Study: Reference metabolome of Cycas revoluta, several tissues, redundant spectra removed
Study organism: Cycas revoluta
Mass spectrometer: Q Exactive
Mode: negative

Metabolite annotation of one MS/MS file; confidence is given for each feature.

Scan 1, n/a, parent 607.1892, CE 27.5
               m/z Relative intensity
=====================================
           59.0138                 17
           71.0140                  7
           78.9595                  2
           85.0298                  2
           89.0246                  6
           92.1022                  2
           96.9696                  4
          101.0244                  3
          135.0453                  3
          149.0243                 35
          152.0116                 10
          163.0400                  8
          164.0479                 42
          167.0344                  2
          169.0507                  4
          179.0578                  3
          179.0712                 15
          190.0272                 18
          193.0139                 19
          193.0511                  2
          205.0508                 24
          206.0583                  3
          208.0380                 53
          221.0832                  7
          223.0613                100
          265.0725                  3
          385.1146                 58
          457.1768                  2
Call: Ion C25H35O17-, likely [M+CH3COO]- of C23H32O15; structure open. (p = 0.98).
Assigned peaks: m/z 385.1146 C17H21O10-; m/z 223.0613 C11H11O5-; m/z 208.0380 C10H8O5-•; m/z 205.0508 C11H9O4-; m/z 193.0139 C9H5O5-; m/z 190.0272 C10H6O4-•; m/z 179.0712 C10H11O3-; m/z 164.0479 C9H8O3-•; m/z 163.0400 C9H7O3-; m/z 149.0243 C8H5O3-; m/z 89.0246 C3H5O3-; m/z 71.0140 C3H3O2-; m/z 59.0138 C2H3O2-

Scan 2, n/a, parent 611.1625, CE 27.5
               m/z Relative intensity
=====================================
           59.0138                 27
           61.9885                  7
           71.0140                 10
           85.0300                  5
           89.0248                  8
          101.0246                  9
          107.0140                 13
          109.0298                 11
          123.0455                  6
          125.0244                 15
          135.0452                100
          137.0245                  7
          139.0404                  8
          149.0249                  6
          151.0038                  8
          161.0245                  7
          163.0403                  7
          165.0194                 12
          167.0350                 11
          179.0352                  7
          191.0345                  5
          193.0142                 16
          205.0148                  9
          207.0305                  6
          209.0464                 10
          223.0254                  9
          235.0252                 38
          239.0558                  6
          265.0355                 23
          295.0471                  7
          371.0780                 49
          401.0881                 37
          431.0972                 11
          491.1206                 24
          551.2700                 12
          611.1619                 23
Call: Ion C27H31O16-, likely [M-H]- of C27H32O16; structure open. (p = 0.99).
Candidates for C27H32O16 [M-H]-, with the chance of each: O=C(CC(=O)c1c(O)c(C2OC(CO)C(O)C(O)C2O)c(O)c(C2OC(CO)C(O)C(O)C2O)c1O)c1ccc(O)cc1 (0.08); O=C1CC(c2ccc(O)c(O)c2)Oc2c1c(O)c(C1OC(CO)C(O)C(O)C1O)c(O)c2C1OC(CO)C(O)C(O)C1O (in silico) (0.06); O=C1CC(O)(c2ccc(O)cc2)Oc2c1c(O)c(C1OC(CO)C(O)C(O)C1O)c(O)c2C1OC(CO)C(O)C(O)C1O (0.05); none of these (0.81)
Assigned peaks: m/z 611.1619 C27H31O16- (precursor); m/z 491.1206 C23H23O12-; m/z 431.0972 C21H19O10-; m/z 401.0881 C20H17O9-; m/z 371.0780 C19H15O8-; m/z 295.0471 C13H11O8-; m/z 265.0355 C12H9O7-; m/z 239.0558 C11H11O6-; m/z 235.0252 C11H7O6-; m/z 223.0254 C10H7O6-; m/z 209.0464 C10H9O5-; m/z 207.0305 C10H7O5-; m/z 193.0142 C9H5O5-; m/z 191.0345 C10H7O4-; m/z 179.0352 C9H7O4-; m/z 167.0350 C8H7O4-; m/z 165.0194 C8H5O4-; m/z 163.0403 C9H7O3-; m/z 161.0245 C9H5O3-; m/z 149.0249 C8H5O3-; m/z 139.0404 C7H7O3-; m/z 137.0245 C7H5O3-; m/z 135.0452 C8H7O2-; m/z 125.0244 C6H5O3-; m/z 123.0455 C7H7O2-; m/z 109.0298 C6H5O2-; m/z 101.0246 C4H5O3-; m/z 89.0248 C3H5O3-; m/z 85.0300 C4H5O2-; m/z 71.0140 C3H3O2-; m/z 59.0138 C2H3O2-

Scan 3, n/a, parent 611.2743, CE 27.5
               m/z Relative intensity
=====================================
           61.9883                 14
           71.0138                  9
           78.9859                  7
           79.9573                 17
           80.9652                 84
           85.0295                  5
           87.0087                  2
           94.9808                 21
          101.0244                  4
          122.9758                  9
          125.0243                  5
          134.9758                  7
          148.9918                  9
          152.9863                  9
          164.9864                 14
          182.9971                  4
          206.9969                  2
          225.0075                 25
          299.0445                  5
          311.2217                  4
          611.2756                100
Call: The ion is C27H47O13S-. (p = 0.93).
Assigned peaks: m/z 611.2756 C27H47O13S- (precursor); m/z 311.2217 C18H31O4-; m/z 299.0445 C9H15O9S-; m/z 225.0075 C6H9O7S-; m/z 182.9971 C4H7O6S-; m/z 164.9864 C4H5O5S-; m/z 152.9863 C3H5O5S-; m/z 148.9918 C4H5O4S-; m/z 134.9758 C3H3O4S-; m/z 125.0243 C6H5O3-; m/z 122.9758 C2H3O4S-; m/z 101.0244 C4H5O3-; m/z 94.9808 CH3O3S-; m/z 85.0295 C4H5O2-; m/z 80.9652 HO3S-; m/z 78.9859 CH3O2S-; m/z 71.0138 C3H3O2-

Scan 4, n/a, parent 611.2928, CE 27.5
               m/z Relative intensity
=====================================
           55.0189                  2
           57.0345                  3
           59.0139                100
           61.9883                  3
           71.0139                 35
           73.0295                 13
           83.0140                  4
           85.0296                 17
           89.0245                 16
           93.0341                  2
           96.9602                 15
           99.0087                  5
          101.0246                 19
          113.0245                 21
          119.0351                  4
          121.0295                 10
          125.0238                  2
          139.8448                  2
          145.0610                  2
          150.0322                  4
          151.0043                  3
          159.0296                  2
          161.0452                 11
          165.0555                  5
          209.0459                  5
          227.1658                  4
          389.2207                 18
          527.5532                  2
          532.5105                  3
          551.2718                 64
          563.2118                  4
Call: Level 3: related to the [M+CH3COO]- ion of a known compound, CC(O)C=CC1C(C)C(OC2OC(CO)C(O)C(O)C2O)C(O)CC1(C)C, with +C6H10O5 (+162.0528 Da). Likely C25H44O13, observed as [M+CH3COO]-. Most simply a hexose added (glycoside), position undetermined. The link is tentative.
Assigned peaks: m/z 551.2718 C25H43O13-; m/z 227.1658 C13H23O3-; m/z 161.0452 C6H9O5-; m/z 159.0296 C6H7O5-; m/z 113.0245 C5H5O3-; m/z 101.0246 C4H5O3-; m/z 99.0087 C4H3O3-; m/z 89.0245 C3H5O3-; m/z 85.0296 C4H5O2-; m/z 83.0140 C4H3O2-; m/z 73.0295 C3H5O2-; m/z 71.0139 C3H3O2-; m/z 59.0139 C2H3O2-

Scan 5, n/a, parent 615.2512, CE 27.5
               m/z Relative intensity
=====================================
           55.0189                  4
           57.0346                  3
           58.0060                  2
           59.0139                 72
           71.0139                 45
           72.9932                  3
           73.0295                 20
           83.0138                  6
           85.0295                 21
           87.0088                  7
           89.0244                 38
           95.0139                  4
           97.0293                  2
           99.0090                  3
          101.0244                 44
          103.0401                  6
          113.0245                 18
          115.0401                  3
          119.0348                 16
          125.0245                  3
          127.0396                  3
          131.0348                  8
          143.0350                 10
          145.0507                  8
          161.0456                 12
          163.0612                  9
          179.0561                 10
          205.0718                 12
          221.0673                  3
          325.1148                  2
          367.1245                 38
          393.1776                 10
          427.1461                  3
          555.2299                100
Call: Ion C25H43O17-, likely [M+CH3COO]- of C23H40O15; structure open. (p = 0.94).
Assigned peaks: m/z 555.2299 C23H39O15-; m/z 393.1776 C17H29O10-; m/z 367.1245 C14H23O11-; m/z 205.0718 C8H13O6-; m/z 179.0561 C6H11O6-; m/z 163.0612 C6H11O5-; m/z 161.0456 C6H9O5-; m/z 145.0507 C6H9O4-; m/z 143.0350 C6H7O4-; m/z 131.0348 C5H7O4-; m/z 119.0348 C4H7O4-; m/z 113.0245 C5H5O3-; m/z 103.0401 C4H7O3-; m/z 101.0244 C4H5O3-; m/z 89.0244 C3H5O3-; m/z 87.0088 C3H3O3-; m/z 85.0295 C4H5O2-; m/z 83.0138 C4H3O2-; m/z 73.0295 C3H5O2-; m/z 71.0139 C3H3O2-; m/z 59.0139 C2H3O2-

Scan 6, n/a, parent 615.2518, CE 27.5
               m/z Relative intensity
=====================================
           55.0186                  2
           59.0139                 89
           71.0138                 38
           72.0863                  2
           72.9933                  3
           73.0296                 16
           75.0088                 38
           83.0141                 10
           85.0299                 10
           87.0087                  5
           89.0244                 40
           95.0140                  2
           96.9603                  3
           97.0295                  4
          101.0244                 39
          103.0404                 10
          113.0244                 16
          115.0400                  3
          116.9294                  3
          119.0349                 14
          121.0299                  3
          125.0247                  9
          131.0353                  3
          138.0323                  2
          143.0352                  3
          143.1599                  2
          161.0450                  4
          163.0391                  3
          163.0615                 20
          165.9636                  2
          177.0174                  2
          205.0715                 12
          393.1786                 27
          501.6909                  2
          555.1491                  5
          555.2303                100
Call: Ion C25H43O17-, likely [M+CH3COO]- of C23H40O15; structure open. (p = 0.93).
Assigned peaks: m/z 555.2303 C23H39O15-; m/z 205.0715 C8H13O6-; m/z 163.0615 C6H11O5-; m/z 161.0450 C6H9O5-; m/z 125.0247 C6H5O3-; m/z 119.0349 C4H7O4-; m/z 113.0244 C5H5O3-; m/z 103.0404 C4H7O3-; m/z 101.0244 C4H5O3-; m/z 89.0244 C3H5O3-; m/z 87.0087 C3H3O3-; m/z 85.0299 C4H5O2-; m/z 83.0141 C4H3O2-; m/z 75.0088 C2H3O3-; m/z 73.0296 C3H5O2-; m/z 71.0138 C3H3O2-; m/z 59.0139 C2H3O2-

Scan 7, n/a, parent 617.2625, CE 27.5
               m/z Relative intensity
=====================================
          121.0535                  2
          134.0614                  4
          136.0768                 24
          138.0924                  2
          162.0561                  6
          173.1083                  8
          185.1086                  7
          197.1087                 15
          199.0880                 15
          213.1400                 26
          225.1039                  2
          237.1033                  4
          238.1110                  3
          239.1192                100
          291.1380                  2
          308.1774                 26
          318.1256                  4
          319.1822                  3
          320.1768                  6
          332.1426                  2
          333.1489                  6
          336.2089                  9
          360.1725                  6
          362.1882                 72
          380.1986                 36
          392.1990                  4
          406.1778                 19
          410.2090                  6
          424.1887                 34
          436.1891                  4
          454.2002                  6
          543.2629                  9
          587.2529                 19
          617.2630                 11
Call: The ion is C33H37N4O8-. (p = 0.92).
Assigned peaks: m/z 617.2630 C33H37N4O8- (precursor); m/z 587.2529 C32H35N4O7-; m/z 543.2629 C31H35N4O5-; m/z 424.1887 C23H26N3O5-; m/z 410.2090 C23H28N3O4-; m/z 406.1778 C23H24N3O4-; m/z 392.1990 C23H26N3O3-; m/z 380.1986 C22H26N3O3-; m/z 362.1882 C22H24N3O2-; m/z 360.1725 C22H22N3O2-; m/z 336.2089 C21H26N3O-; m/z 333.1489 C22H21O3-; m/z 320.1768 C20H22N3O-; m/z 308.1774 C19H22N3O-; m/z 239.1192 C15H15N2O-; m/z 213.1400 C14H17N2-; m/z 199.0880 C12H11N2O-; m/z 197.1087 C13H13N2-; m/z 185.1086 C12H13N2-; m/z 173.1083 C11H13N2-; m/z 162.0561 C9H8NO2-; m/z 136.0768 C8H10NO-; m/z 134.0614 C8H8NO-

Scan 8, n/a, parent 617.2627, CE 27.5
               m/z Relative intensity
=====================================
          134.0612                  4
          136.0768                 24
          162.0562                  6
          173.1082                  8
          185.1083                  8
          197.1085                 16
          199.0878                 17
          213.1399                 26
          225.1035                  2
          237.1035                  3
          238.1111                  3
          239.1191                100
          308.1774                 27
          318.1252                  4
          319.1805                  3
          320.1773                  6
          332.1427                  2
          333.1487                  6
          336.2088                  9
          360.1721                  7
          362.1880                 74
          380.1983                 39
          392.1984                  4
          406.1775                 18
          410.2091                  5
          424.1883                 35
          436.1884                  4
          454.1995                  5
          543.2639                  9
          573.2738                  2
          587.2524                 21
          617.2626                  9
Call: The ion is C33H37N4O8-. (p = 0.92).
Assigned peaks: m/z 617.2626 C33H37N4O8- (precursor); m/z 587.2524 C32H35N4O7-; m/z 454.1995 C24H28N3O6-; m/z 436.1884 C24H26N3O5-; m/z 424.1883 C23H26N3O5-; m/z 410.2091 C23H28N3O4-; m/z 406.1775 C23H24N3O4-; m/z 380.1983 C22H26N3O3-; m/z 362.1880 C22H24N3O2-; m/z 360.1721 C22H22N3O2-; m/z 336.2088 C21H26N3O-; m/z 320.1773 C20H22N3O-; m/z 308.1774 C19H22N3O-; m/z 239.1191 C15H15N2O-; m/z 213.1399 C14H17N2-; m/z 199.0878 C12H11N2O-; m/z 197.1085 C13H13N2-; m/z 185.1083 C12H13N2-; m/z 173.1082 C11H13N2-; m/z 162.0562 C9H8NO2-; m/z 136.0768 C8H10NO-; m/z 134.0612 C8H8NO-

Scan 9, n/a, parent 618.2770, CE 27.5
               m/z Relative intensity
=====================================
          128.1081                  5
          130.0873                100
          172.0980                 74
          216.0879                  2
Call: Precursor ion composition C28H44NO14-; no structure assigned.
Assigned peaks: m/z 172.0980 C8H14NO3-; m/z 130.0873 C6H12NO2-; m/z 128.1081 C7H14NO-

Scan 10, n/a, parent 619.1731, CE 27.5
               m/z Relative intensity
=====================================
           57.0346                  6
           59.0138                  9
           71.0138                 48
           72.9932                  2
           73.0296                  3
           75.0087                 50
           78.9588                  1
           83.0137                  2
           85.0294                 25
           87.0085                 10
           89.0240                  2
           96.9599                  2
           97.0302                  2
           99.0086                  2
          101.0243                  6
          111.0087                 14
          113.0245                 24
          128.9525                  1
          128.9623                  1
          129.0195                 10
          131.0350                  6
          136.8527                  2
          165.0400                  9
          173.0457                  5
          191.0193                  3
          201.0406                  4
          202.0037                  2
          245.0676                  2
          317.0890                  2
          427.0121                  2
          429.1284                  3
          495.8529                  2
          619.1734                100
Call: The ion is C22H35O20-. (p = 0.98).
Assigned peaks: m/z 619.1734 C22H35O20- (precursor); m/z 317.0890 C13H17O9-; m/z 245.0676 C10H13O7-; m/z 201.0406 C8H9O6-; m/z 191.0193 C6H7O7-; m/z 173.0457 C7H9O5-; m/z 165.0400 C5H9O6-; m/z 131.0350 C5H7O4-; m/z 129.0195 C5H5O4-; m/z 113.0245 C5H5O3-; m/z 111.0087 C5H3O3-; m/z 101.0243 C4H5O3-; m/z 99.0086 C4H3O3-; m/z 87.0085 C3H3O3-; m/z 85.0294 C4H5O2-; m/z 83.0137 C4H3O2-; m/z 75.0087 C2H3O3-; m/z 73.0296 C3H5O2-; m/z 71.0138 C3H3O2-; m/z 59.0138 C2H3O2-; m/z 57.0346 C3H5O-

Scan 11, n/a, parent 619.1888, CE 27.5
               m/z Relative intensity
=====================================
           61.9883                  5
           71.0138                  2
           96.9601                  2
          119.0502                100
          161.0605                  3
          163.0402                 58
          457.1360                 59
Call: Ion C26H35O17-, likely [M-H]- of C26H36O17; structure open. (p = 0.99).
Assigned peaks: m/z 457.1360 C20H25O12-; m/z 163.0402 C9H7O3-; m/z 119.0502 C8H7O-

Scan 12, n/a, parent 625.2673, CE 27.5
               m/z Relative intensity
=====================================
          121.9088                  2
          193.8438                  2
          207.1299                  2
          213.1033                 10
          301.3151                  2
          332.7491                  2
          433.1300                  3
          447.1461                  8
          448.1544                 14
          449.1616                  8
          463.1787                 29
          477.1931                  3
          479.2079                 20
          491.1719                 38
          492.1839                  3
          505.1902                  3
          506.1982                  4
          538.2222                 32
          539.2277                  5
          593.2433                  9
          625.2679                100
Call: Ion C35H37N4O7-, likely [M-H]- of C35H38N4O7; structure open. (p = 0.93).
Assigned peaks: m/z 625.2679 C35H37N4O7- (precursor); m/z 593.2433 C34H33N4O6-; m/z 506.1982 C32H28NO5-; m/z 491.1719 C29H23N4O4-; m/z 463.1787 C28H23N4O3-; m/z 213.1033 C13H13N2O-

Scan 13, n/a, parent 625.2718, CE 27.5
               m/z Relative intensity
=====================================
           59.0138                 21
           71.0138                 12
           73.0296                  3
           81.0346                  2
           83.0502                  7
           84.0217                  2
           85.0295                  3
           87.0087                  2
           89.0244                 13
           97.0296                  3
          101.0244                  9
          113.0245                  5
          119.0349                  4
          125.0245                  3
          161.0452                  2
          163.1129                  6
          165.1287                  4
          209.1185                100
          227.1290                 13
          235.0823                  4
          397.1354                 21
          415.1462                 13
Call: The ion is C27H45O16-. (p = 0.98).
Assigned peaks: m/z 415.1462 C15H27O13-; m/z 397.1354 C15H25O12-; m/z 227.1290 C12H19O4-; m/z 209.1185 C12H17O3-; m/z 163.1129 C11H15O-; m/z 113.0245 C5H5O3-; m/z 101.0244 C4H5O3-; m/z 89.0244 C3H5O3-; m/z 83.0502 C5H7O-; m/z 71.0138 C3H3O2-; m/z 59.0138 C2H3O2-

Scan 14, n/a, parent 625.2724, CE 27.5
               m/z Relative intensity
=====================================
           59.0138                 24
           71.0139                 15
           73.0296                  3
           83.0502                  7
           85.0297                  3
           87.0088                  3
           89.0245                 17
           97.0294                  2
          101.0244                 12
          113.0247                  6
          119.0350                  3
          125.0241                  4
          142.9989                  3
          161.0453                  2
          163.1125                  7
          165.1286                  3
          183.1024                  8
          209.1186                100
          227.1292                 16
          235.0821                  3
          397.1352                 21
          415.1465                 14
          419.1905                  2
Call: Ion C27H45O16-, likely [M-H]- of C27H46O16; structure open. (p = 0.97).
Assigned peaks: m/z 415.1465 C15H27O13-; m/z 397.1352 C15H25O12-; m/z 227.1292 C12H19O4-; m/z 209.1186 C12H17O3-; m/z 183.1024 C10H15O3-; m/z 163.1125 C11H15O-; m/z 113.0247 C5H5O3-; m/z 101.0244 C4H5O3-; m/z 89.0245 C3H5O3-; m/z 83.0502 C5H7O-; m/z 71.0139 C3H3O2-; m/z 59.0138 C2H3O2-

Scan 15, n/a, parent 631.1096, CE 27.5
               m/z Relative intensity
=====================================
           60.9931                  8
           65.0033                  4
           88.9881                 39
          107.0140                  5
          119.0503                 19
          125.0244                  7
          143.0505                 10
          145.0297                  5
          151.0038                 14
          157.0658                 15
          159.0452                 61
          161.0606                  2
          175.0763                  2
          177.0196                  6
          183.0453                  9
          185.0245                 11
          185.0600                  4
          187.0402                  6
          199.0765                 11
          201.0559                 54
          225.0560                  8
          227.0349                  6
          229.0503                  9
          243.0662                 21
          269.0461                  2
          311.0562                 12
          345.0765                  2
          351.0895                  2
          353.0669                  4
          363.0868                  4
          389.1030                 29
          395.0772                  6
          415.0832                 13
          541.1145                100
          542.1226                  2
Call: The ion is C32H23O14-. (p = 0.93).
Assigned peaks: m/z 541.1145 C30H21O10-; m/z 415.0832 C24H15O7-; m/z 395.0772 C21H15O8-; m/z 389.1030 C23H17O6-; m/z 363.0868 C21H15O6-; m/z 353.0669 C19H13O7-; m/z 311.0562 C17H11O6-; m/z 243.0662 C14H11O4-; m/z 229.0503 C13H9O4-; m/z 227.0349 C13H7O4-; m/z 225.0560 C14H9O3-; m/z 201.0559 C12H9O3-; m/z 199.0765 C13H11O2-; m/z 187.0402 C11H7O3-; m/z 185.0600 C12H9O2-; m/z 183.0453 C12H7O2-; m/z 177.0196 C9H5O4-; m/z 159.0452 C10H7O2-; m/z 157.0658 C11H9O-; m/z 145.0297 C9H5O2-; m/z 143.0505 C10H7O-; m/z 125.0244 C6H5O3-; m/z 119.0503 C8H7O-; m/z 88.9881 C2HO4-; m/z 65.0033 C4HO-; m/z 60.9931 CHO3-

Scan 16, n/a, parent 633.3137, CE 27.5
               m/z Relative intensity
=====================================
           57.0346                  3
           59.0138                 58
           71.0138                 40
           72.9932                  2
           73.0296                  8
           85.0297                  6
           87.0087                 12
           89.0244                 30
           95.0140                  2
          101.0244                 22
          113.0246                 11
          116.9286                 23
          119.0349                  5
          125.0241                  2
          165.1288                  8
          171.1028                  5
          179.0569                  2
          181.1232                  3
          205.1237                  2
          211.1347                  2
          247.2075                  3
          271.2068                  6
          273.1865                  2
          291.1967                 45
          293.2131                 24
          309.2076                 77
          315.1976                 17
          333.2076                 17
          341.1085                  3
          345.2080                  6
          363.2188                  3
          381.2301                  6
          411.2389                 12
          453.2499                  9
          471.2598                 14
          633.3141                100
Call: Ion C30H49O14-, likely [M-H]- of C30H50O14; structure open. (p = 0.95).
Assigned peaks: m/z 633.3141 C30H49O14- (precursor); m/z 471.2598 C24H39O9-; m/z 453.2499 C24H37O8-; m/z 411.2389 C22H35O7-; m/z 381.2301 C21H33O6-; m/z 345.2080 C21H29O4-; m/z 333.2076 C20H29O4-; m/z 315.1976 C20H27O3-; m/z 309.2076 C18H29O4-; m/z 293.2131 C18H29O3-; m/z 291.1967 C18H27O3-; m/z 271.2068 C19H27O-; m/z 247.2075 C17H27O-; m/z 171.1028 C9H15O3-; m/z 165.1288 C11H17O-; m/z 119.0349 C4H7O4-; m/z 113.0246 C5H5O3-; m/z 101.0244 C4H5O3-; m/z 89.0244 C3H5O3-; m/z 87.0087 C3H3O3-; m/z 85.0297 C4H5O2-; m/z 73.0296 C3H5O2-; m/z 71.0138 C3H3O2-; m/z 59.0138 C2H3O2-; m/z 57.0346 C3H5O-

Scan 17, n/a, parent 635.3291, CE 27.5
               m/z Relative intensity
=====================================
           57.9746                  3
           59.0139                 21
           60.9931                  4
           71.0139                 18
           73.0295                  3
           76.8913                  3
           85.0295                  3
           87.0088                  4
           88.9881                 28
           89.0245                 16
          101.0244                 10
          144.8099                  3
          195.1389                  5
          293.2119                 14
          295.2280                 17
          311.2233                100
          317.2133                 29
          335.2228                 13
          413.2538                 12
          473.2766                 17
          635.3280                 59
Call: Ion C30H51O14-, likely [M-H]- of C30H52O14; structure open. (p = 0.98).
Assigned peaks: m/z 635.3280 C30H51O14- (precursor); m/z 473.2766 C24H41O9-; m/z 413.2538 C22H37O7-; m/z 335.2228 C20H31O4-; m/z 317.2133 C20H29O3-; m/z 311.2233 C18H31O4-; m/z 295.2280 C18H31O3-; m/z 293.2119 C18H29O3-; m/z 195.1389 C12H19O2-; m/z 101.0244 C4H5O3-; m/z 89.0245 C3H5O3-; m/z 88.9881 C2HO4-; m/z 87.0088 C3H3O3-; m/z 71.0139 C3H3O2-; m/z 60.9931 CHO3-; m/z 59.0139 C2H3O2-

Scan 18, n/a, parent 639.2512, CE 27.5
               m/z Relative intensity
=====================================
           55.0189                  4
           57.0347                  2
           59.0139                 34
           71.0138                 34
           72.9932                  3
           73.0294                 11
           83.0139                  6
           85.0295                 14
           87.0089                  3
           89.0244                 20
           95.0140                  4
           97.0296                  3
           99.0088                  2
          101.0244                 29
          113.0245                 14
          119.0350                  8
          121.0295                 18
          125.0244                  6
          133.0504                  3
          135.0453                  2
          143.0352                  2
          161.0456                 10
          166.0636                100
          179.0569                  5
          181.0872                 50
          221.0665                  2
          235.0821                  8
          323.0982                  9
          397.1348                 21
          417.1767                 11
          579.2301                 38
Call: Ion formula probably C27H43O17-. (p = 0.68).
Assigned peaks: m/z 579.2301 C25H39O15-; m/z 417.1767 C19H29O10-; m/z 397.1348 C15H25O12-; m/z 323.0982 C12H19O10-; m/z 235.0821 C9H15O7-; m/z 181.0872 C10H13O3-; m/z 179.0569 C6H11O6-; m/z 166.0636 C9H10O3-•; m/z 161.0456 C6H9O5-; m/z 125.0244 C6H5O3-; m/z 121.0295 C7H5O2-; m/z 119.0350 C4H7O4-; m/z 113.0245 C5H5O3-; m/z 101.0244 C4H5O3-; m/z 89.0244 C3H5O3-; m/z 85.0295 C4H5O2-; m/z 83.0139 C4H3O2-; m/z 73.0294 C3H5O2-; m/z 71.0138 C3H3O2-; m/z 59.0139 C2H3O2-
